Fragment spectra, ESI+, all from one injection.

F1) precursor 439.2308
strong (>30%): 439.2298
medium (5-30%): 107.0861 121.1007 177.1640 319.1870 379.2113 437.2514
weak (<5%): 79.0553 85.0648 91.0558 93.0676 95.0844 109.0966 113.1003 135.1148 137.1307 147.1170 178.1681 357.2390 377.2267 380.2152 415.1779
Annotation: Likely formula C21H36O8 ([M+Na]+, ion C21H36NaO8+). Likely class: Carboxylic acids and derivatives. Confidence 0.94. Eluted at 242 s.
Peak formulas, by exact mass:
- 439.2298 precursor
- 379.2113 C21H31O6+ (loss of H5NaO2)
- 319.1870 C17H28NaO4+
- 177.1640 C13H21+
- 147.1170 C11H15+
- 121.1007 C9H13+
- 107.0861 C8H11+
- 95.0844 C7H11+
- 85.0648 C5H9O+

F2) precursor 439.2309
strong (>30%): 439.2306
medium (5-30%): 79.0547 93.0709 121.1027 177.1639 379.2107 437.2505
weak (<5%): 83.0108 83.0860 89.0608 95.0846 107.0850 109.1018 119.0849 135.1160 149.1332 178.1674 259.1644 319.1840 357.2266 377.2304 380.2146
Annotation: Likely formula C21H36O8 ([M+Na]+, ion C21H36NaO8+). Likely class: Carboxylic acids and derivatives. Confidence 0.94. Eluted at 242 s.
Peak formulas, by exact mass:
- 439.2306 precursor
- 379.2107 C21H31O6+ (loss of H5NaO2)
- 377.2304 C20H34NaO5+ (loss of CH2O3)
- 357.2266 C19H33O6+ (loss of C2H3NaO2)
- 177.1639 C13H21+
- 135.1160 C10H15+
- 119.0849 C9H11+
- 109.1018 C8H13+
- 107.0850 C8H11+
- 95.0846 C7H11+
- 83.0860 C6H11+
- 83.0108 C2H4NaO2+
- 79.0547 C6H7+

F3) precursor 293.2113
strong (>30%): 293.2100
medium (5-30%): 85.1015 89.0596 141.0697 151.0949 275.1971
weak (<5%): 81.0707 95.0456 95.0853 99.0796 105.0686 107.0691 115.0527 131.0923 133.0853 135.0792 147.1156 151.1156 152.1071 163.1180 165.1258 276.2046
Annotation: Ion formula C18H29O3+; adduct and structure open. Confidence 0.94. Eluted at 243 s.
Peak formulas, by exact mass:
- 293.2100 precursor
- 141.0697 C11H9+
- 107.0691 C4H11O3+
- 99.0796 C6H11O+
- 95.0853 C7H11+
- 85.1015 C6H13+
- 81.0707 C6H9+

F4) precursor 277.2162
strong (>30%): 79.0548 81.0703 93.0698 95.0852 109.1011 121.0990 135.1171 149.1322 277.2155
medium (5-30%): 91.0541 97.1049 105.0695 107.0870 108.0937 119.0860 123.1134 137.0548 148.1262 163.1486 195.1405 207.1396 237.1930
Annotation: Ion formula C18H29O2+; adduct and structure open. Likely class: Fatty Acyls. Confidence 1.00. Eluted at 243 s.
Peak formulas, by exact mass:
- 277.2155 precursor
- 163.1486 C12H19+
- 149.1322 C11H17+
- 135.1171 C10H15+
- 119.0860 C9H11+
- 109.1011 C8H13+
- 105.0695 C8H9+
- 95.0852 C7H11+
- 93.0698 C7H9+
- 91.0541 C7H7+
- 81.0703 C6H9+
- 79.0548 C6H7+

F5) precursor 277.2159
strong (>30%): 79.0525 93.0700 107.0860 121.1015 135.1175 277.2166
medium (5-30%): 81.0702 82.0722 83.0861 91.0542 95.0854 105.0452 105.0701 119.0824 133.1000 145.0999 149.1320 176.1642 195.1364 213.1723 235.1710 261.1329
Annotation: Ion formula C18H29O2+; adduct and structure open. Confidence 1.00. Eluted at 244 s.
Peak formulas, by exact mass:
- 277.2166 precursor
- 149.1320 C11H17+
- 145.0999 C11H13+
- 135.1175 C10H15+
- 133.1000 C10H13+
- 121.1015 C9H13+
- 107.0860 C8H11+
- 105.0701 C8H9+
- 95.0854 C7H11+
- 93.0700 C7H9+
- 91.0542 C7H7+
- 83.0861 C6H11+
- 81.0702 C6H9+

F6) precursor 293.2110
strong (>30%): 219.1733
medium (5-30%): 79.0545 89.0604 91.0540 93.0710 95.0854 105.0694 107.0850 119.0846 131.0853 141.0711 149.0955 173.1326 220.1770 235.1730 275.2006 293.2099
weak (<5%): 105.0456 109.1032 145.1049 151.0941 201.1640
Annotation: Ion formula C18H29O3+; adduct and structure open. Confidence 1.00. Eluted at 249 s.
Peak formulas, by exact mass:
- 293.2099 precursor
- 275.2006 C18H27O2+ (loss of H2O)
- 219.1733 C15H23O+ (loss of C3H6O2)
- 201.1640 C15H21+ (loss of C3H8O3)
- 173.1326 C13H17+
- 149.0955 C10H13O+
- 131.0853 C10H11+
- 119.0846 C9H11+
- 107.0850 C8H11+
- 105.0694 C8H9+
- 95.0854 C7H11+
- 91.0540 C7H7+
- 79.0545 C6H7+

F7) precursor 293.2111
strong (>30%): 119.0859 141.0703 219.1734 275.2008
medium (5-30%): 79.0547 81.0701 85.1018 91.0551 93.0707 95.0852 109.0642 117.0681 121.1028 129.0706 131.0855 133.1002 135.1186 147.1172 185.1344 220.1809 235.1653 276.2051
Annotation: Ion formula C18H29O3+; adduct and structure open. Confidence 1.00. Eluted at 250 s.
Peak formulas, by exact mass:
- 275.2008 C18H27O2+ (loss of H2O)
- 220.1809 C15H24O+•
- 219.1734 C15H23O+ (loss of C3H6O2)
- 147.1172 C11H15+
- 141.0703 C11H9+
- 133.1002 C10H13+
- 131.0855 C10H11+
- 129.0706 C10H9+
- 119.0859 C9H11+
- 109.0642 C7H9O+
- 95.0852 C7H11+
- 85.1018 C6H13+
- 81.0701 C6H9+
- 79.0547 C6H7+

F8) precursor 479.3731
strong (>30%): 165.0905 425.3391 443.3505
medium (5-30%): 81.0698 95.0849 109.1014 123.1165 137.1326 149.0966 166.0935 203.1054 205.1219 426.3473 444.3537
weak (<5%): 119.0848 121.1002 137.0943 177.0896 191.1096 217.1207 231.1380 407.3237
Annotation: Likely formula C29H50O5 ([M+H]+, ion C29H51O5+). Likely class: Prenol lipids. Confidence 0.96. Eluted at 254 s.
Chance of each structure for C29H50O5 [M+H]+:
- Cc1c(C)c2c(c(C)c1O)CCC(C)(CCCC(C)CCCC(C)(O)CCC(O)C(C)(C)O)O2 (0.29)
- Cc1c(C)c2c(c(C)c1O)CCC(C)(CCCC(CO)CCCC(CO)CCCC(C)CO)O2 (0.07)
- CCC(O)C(O)CCC(C)(O)CCCC(C)CCCC1(C)CCc2c(C)c(O)c(C)c(C)c2O1 (0.06)
- none of these (0.58)
Peak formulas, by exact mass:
- 443.3505 C29H47O3+ (loss of 2 H2O)
- 425.3391 C29H45O2+ (loss of 3 H2O)
- 231.1380 C15H19O2+
- 205.1219 C13H17O2+
- 203.1054 C13H15O2+
- 165.0905 C10H13O2+
- 149.0966 C10H13O+
- 137.1326 C10H17+
- 123.1165 C9H15+
- 109.1014 C8H13+
- 95.0849 C7H11+
- 81.0698 C6H9+

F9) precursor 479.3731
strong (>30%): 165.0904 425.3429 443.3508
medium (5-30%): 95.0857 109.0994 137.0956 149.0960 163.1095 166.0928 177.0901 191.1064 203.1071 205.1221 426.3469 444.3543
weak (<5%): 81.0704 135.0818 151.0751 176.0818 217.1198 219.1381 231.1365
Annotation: Likely formula C29H50O5 ([M+H]+, ion C29H51O5+). Likely class: Prenol lipids. Confidence 0.96. Eluted at 255 s.
Chance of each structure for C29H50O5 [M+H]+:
- Cc1c(C)c2c(c(C)c1O)CCC(C)(CCCC(C)CCCC(C)(O)CCC(O)C(C)(C)O)O2 (0.29)
- Cc1c(C)c2c(c(C)c1O)CCC(C)(CCCC(CO)CCCC(CO)CCCC(C)CO)O2 (0.07)
- CCC(O)C(O)CCC(C)(O)CCCC(C)CCCC1(C)CCc2c(C)c(O)c(C)c(C)c2O1 (0.06)
- none of these (0.58)
Peak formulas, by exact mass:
- 443.3508 C29H47O3+ (loss of 2 H2O)
- 205.1221 C13H17O2+
- 203.1071 C13H15O2+
- 191.1064 C12H15O2+
- 177.0901 C11H13O2+
- 165.0904 C10H13O2+
- 149.0960 C10H13O+
- 137.0956 C9H13O+
- 95.0857 C7H11+
- 81.0704 C6H9+

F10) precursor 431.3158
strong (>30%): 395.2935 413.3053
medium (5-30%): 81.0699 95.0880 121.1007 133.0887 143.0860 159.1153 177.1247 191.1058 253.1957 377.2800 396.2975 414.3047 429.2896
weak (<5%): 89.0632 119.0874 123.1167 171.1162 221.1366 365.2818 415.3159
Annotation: Ion formula C27H43O4+; adduct and structure open. Confidence 1.00. Eluted at 261 s.
Peak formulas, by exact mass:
- 413.3053 C27H41O3+ (loss of H2O)
- 395.2935 C27H39O2+ (loss of 2 H2O)
- 191.1058 C12H15O2+
- 171.1162 C13H15+
- 143.0860 C11H11+
- 123.1167 C9H15+
- 121.1007 C9H13+
- 81.0699 C6H9+

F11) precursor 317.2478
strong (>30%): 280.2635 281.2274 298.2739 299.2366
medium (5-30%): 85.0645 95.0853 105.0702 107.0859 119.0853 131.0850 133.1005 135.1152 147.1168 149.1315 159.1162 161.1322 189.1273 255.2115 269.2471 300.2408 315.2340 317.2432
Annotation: Likely formula C21H32O2 ([M+H]+, ion C21H33O2+). Likely class: Steroids and steroid derivatives. Confidence 1.00. Eluted at 262 s.
Chance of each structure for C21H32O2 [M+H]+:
- pregnenolone, CC(=O)C1CCC2C3CC=C4CC(O)CCC4(C)C3CCC12C (0.45)
- none of these (0.55)
Peak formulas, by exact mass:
- 317.2432 precursor
- 299.2366 C21H31O+ (loss of H2O)
- 189.1273 C13H17O+
- 161.1322 C12H17+
- 159.1162 C12H15+
- 149.1315 C11H17+
- 147.1168 C11H15+
- 133.1005 C10H13+
- 131.0850 C10H11+
- 119.0853 C9H11+
- 107.0859 C8H11+
- 105.0702 C8H9+
- 95.0853 C7H11+
- 85.0645 C5H9O+

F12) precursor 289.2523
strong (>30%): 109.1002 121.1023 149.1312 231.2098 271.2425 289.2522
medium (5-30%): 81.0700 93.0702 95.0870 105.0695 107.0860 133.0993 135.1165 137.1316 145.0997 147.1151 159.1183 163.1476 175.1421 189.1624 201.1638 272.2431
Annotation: Ion formula C20H33O+; adduct and structure open. Confidence 1.00. Eluted at 264 s.
Peak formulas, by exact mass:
- 289.2522 precursor
- 271.2425 C20H31+ (loss of H2O)
- 231.2098 C17H27+ (loss of C3H6O)
- 201.1638 C15H21+ (loss of C5H12O)
- 163.1476 C12H19+
- 137.1316 C10H17+
- 135.1165 C10H15+
- 109.1002 C8H13+
- 107.0860 C8H11+
- 105.0695 C8H9+
- 93.0702 C7H9+
- 81.0700 C6H9+

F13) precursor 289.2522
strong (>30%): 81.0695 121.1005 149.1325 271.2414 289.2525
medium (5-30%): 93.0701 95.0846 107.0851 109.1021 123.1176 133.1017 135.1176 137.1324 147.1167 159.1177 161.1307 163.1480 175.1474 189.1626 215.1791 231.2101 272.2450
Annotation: Ion formula C20H33O+; adduct and structure open. Confidence 1.00. Eluted at 264 s.
Peak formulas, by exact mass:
- 289.2525 precursor
- 271.2414 C20H31+ (loss of H2O)
- 231.2101 C17H27+ (loss of C3H6O)
- 215.1791 C16H23+ (loss of C4H10O)
- 189.1626 C14H21+
- 175.1474 C13H19+
- 163.1480 C12H19+
- 149.1325 C11H17+
- 147.1167 C11H15+
- 137.1324 C10H17+
- 135.1176 C10H15+
- 133.1017 C10H13+
- 123.1176 C9H15+
- 121.1005 C9H13+
- 107.0851 C8H11+
- 95.0846 C7H11+
- 93.0701 C7H9+
- 81.0695 C6H9+

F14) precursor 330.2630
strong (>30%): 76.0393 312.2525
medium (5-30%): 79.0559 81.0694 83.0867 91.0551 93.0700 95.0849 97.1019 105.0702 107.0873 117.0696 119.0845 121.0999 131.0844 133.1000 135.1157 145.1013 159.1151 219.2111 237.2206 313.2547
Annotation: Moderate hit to 3-hydroxyhexadecanoyl glycine, C(NC(=O)CC(O)CCCCCCCCCCCCC)C(=O)O; C18H35NO4 as [M+H]+. The formula is firmer than the structure. Chain, branch and double-bond positions are not determined. (Organic acids and derivatives > Carboxylic acids and derivatives). Eluted at 265 s.
Peak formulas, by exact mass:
- 312.2525 C18H34NO3+ (loss of H2O)
- 237.2206 C16H29O+ (loss of C2H7NO3)
- 219.2111 C16H27+
- 135.1157 C10H15+
- 97.1019 C7H13+
- 95.0849 C7H11+
- 93.0700 C7H9+
- 81.0694 C6H9+
- 76.0393 C2H6NO2+

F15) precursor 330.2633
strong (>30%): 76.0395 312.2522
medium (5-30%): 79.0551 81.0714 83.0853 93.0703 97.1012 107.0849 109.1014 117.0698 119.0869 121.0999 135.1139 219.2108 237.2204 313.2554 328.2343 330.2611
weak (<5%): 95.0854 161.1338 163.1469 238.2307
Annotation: C18H35NO4, seen as [M+H]+. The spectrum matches 3-hydroxyhexadecanoyl glycine, CCCCCCCCCCCCCC(O)CC(=O)NCC(=O)O (MSI level 2). Branching and double-bond position are not determined by this spectrum. Class: Organic acids and derivatives / Carboxylic acids and derivatives. Eluted at 266 s.
Peak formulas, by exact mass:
- 330.2611 precursor
- 312.2522 C18H34NO3+ (loss of H2O)
- 237.2204 C16H29O+ (loss of C2H7NO3)
- 219.2108 C16H27+
- 163.1469 C12H19+
- 109.1014 C8H13+
- 107.0849 C8H11+
- 97.1012 C7H13+
- 95.0854 C7H11+
- 93.0703 C7H9+
- 83.0853 C6H11+
- 79.0551 C6H7+
- 76.0395 C2H6NO2+

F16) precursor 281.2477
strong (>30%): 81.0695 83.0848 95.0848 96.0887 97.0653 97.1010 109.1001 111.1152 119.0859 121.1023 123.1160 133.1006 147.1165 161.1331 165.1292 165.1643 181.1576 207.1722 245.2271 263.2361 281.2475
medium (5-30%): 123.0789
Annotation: Ion formula C18H33O2+; adduct and structure open. Likely class: Fatty Acyls. Confidence 1.00. Eluted at 267 s.
Peak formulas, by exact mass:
- 281.2475 precursor
- 263.2361 C18H31O+ (loss of H2O)
- 181.1576 C12H21O+
- 165.1643 C12H21+
- 147.1165 C11H15+
- 133.1006 C10H13+
- 123.1160 C9H15+
- 119.0859 C9H11+
- 109.1001 C8H13+
- 97.1010 C7H13+
- 97.0653 C6H9O+
- 95.0848 C7H11+
- 83.0848 C6H11+
- 81.0695 C6H9+

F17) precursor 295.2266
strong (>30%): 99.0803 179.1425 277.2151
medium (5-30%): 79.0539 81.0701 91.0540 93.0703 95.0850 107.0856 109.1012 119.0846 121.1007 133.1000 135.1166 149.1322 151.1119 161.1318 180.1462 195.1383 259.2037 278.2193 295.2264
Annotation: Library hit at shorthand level: FA 18:3;O | C18H30O3 | [M+H]+. Compound class: fatty acid. Eluted at 267 s.
Peak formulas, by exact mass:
- 295.2264 precursor
- 277.2151 C18H29O2+ (loss of H2O)
- 195.1383 C12H19O2+
- 179.1425 C12H19O+
- 161.1318 C12H17+
- 151.1119 C10H15O+
- 149.1322 C11H17+
- 135.1166 C10H15+
- 133.1000 C10H13+
- 121.1007 C9H13+
- 119.0846 C9H11+
- 109.1012 C8H13+
- 107.0856 C8H11+
- 99.0803 C6H11O+
- 95.0850 C7H11+
- 93.0703 C7H9+
- 91.0540 C7H7+
- 81.0701 C6H9+
- 79.0539 C6H7+

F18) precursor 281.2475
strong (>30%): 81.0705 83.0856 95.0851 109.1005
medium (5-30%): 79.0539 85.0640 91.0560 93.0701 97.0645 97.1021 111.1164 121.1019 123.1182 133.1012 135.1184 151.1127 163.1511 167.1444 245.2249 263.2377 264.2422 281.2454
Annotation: Ion formula C18H33O2+; adduct and structure open. Likely class: Fatty Acyls. Confidence 1.00. Eluted at 267 s.
Peak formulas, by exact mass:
- 281.2454 precursor
- 133.1012 C10H13+
- 121.1019 C9H13+
- 111.1164 C8H15+
- 109.1005 C8H13+
- 97.0645 C6H9O+
- 95.0851 C7H11+
- 93.0701 C7H9+
- 85.0640 C5H9O+
- 83.0856 C6H11+
- 81.0705 C6H9+
- 79.0539 C6H7+

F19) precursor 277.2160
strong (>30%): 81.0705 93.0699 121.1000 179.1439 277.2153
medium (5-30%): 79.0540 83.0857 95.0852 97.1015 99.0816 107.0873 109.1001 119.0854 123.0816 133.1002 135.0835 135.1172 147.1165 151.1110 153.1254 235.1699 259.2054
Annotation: Ion formula C18H29O2+; adduct and structure open. Confidence 1.00. Eluted at 267 s.
Peak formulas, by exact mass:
- 277.2153 precursor
- 259.2054 C18H27O+ (loss of H2O)
- 151.1110 C10H15O+
- 147.1165 C11H15+
- 135.1172 C10H15+
- 133.1002 C10H13+
- 121.1000 C9H13+
- 119.0854 C9H11+
- 109.1001 C8H13+
- 97.1015 C7H13+
- 95.0852 C7H11+
- 93.0699 C7H9+
- 83.0857 C6H11+
- 81.0705 C6H9+
- 79.0540 C6H7+

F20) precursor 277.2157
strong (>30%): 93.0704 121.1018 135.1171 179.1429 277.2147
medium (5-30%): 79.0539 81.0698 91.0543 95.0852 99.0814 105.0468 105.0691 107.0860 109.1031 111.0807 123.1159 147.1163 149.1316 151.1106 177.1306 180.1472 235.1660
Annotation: Ion formula C18H29O2+; adduct and structure open. Confidence 1.00. Eluted at 268 s.
Peak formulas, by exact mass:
- 277.2147 precursor
- 179.1429 C12H19O+ (loss of C6H10O)
- 151.1106 C10H15O+
- 149.1316 C11H17+
- 147.1163 C11H15+
- 135.1171 C10H15+
- 123.1159 C9H15+
- 121.1018 C9H13+
- 111.0807 C7H11O+
- 107.0860 C8H11+
- 105.0691 C8H9+
- 95.0852 C7H11+
- 93.0704 C7H9+
- 91.0543 C7H7+
- 81.0698 C6H9+
- 79.0539 C6H7+

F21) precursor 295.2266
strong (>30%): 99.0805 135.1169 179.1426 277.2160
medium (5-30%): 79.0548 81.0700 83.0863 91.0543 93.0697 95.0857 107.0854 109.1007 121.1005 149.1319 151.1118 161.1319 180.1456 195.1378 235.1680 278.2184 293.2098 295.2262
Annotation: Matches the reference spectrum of FA 18:3;O: C18H30O3, ion [M+H]+. Belongs to fatty acid. Eluted at 269 s.
Peak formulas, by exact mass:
- 295.2262 precursor
- 277.2160 C18H29O2+ (loss of H2O)
- 235.1680 C15H23O2+ (loss of C3H8O)
- 195.1378 C12H19O2+
- 179.1426 C12H19O+
- 161.1319 C12H17+
- 151.1118 C10H15O+
- 149.1319 C11H17+
- 135.1169 C10H15+
- 121.1005 C9H13+
- 109.1007 C8H13+
- 107.0854 C8H11+
- 99.0805 C6H11O+
- 95.0857 C7H11+
- 93.0697 C7H9+
- 91.0543 C7H7+
- 83.0863 C6H11+
- 81.0700 C6H9+
- 79.0548 C6H7+

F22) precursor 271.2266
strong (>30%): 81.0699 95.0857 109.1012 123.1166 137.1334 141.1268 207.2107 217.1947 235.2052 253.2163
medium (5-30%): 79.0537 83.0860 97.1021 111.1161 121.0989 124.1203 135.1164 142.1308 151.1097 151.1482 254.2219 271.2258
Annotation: Likely formula C16H30O3 ([M+H]+, ion C16H31O3+). Confidence 0.91. Eluted at 269 s.
Peak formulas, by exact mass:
- 271.2258 precursor
- 253.2163 C16H29O2+ (loss of H2O)
- 235.2052 C16H27O+ (loss of 2 H2O)
- 217.1947 C16H25+ (loss of 3 H2O)
- 207.2107 C15H27+ (loss of CH2O2 + H2O)
- 151.1482 C11H19+
- 141.1268 C9H17O+
- 135.1164 C10H15+
- 123.1166 C9H15+
- 111.1161 C8H15+
- 109.1012 C8H13+
- 95.0857 C7H11+
- 83.0860 C6H11+
- 81.0699 C6H9+
- 79.0537 C6H7+

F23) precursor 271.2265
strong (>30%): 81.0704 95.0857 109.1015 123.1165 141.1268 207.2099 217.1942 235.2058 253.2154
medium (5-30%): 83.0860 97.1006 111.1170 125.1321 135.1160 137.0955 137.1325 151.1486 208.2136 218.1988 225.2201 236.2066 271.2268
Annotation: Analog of FA 18:2;O; mass difference -26.0157, -C2H2. Ion C16H31O3+, neutral C16H30O3. The link is tentative. Eluted at 270 s.
Peak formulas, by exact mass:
- 271.2268 precursor
- 253.2154 C16H29O2+ (loss of H2O)
- 235.2058 C16H27O+ (loss of 2 H2O)
- 225.2201 C15H29O+ (loss of CH2O2)
- 217.1942 C16H25+ (loss of 3 H2O)
- 207.2099 C15H27+ (loss of CH2O2 + H2O)
- 151.1486 C11H19+
- 141.1268 C9H17O+
- 137.1325 C10H17+
- 137.0955 C9H13O+
- 135.1160 C10H15+
- 125.1321 C9H17+
- 123.1165 C9H15+
- 111.1170 C8H15+
- 109.1015 C8H13+
- 97.1006 C7H13+
- 95.0857 C7H11+
- 83.0860 C6H11+
- 81.0704 C6H9+

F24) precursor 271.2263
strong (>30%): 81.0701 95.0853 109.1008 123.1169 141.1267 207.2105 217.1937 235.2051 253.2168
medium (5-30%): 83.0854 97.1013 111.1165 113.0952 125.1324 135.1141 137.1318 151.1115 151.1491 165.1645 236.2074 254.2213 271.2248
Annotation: Ion formula C16H31O3+; adduct and structure open. Confidence 0.99. Eluted at 271 s.
Peak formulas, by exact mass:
- 271.2248 precursor
- 235.2051 C16H27O+ (loss of 2 H2O)
- 217.1937 C16H25+ (loss of 3 H2O)
- 207.2105 C15H27+ (loss of CH2O2 + H2O)
- 165.1645 C12H21+
- 141.1267 C9H17O+
- 137.1318 C10H17+
- 125.1324 C9H17+
- 123.1169 C9H15+
- 113.0952 C7H13O+
- 111.1165 C8H15+
- 109.1008 C8H13+
- 97.1013 C7H13+
- 95.0853 C7H11+
- 83.0854 C6H11+
- 81.0701 C6H9+

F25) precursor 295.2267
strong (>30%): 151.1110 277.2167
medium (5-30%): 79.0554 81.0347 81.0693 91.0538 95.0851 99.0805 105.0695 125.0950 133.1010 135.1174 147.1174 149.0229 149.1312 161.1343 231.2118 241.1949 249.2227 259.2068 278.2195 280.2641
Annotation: Ion formula C18H31O3+; adduct and structure open. Confidence 1.00. Eluted at 274 s.
Peak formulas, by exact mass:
- 277.2167 C18H29O2+ (loss of H2O)
- 241.1949 C18H25+ (loss of 3 H2O)
- 151.1110 C10H15O+
- 147.1174 C11H15+
- 135.1174 C10H15+
- 133.1010 C10H13+
- 125.0950 C8H13O+
- 105.0695 C8H9+
- 99.0805 C6H11O+
- 95.0851 C7H11+
- 91.0538 C7H7+
- 81.0693 C6H9+

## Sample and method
Sample origin: Homo sapiens
Instrument: maXis
Study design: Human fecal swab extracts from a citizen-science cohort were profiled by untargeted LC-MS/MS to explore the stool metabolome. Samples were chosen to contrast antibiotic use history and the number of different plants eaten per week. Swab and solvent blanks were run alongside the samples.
Material: feces (swab extract)
Extract: 90% ethanol
Title: AMG 500 09202016
Repository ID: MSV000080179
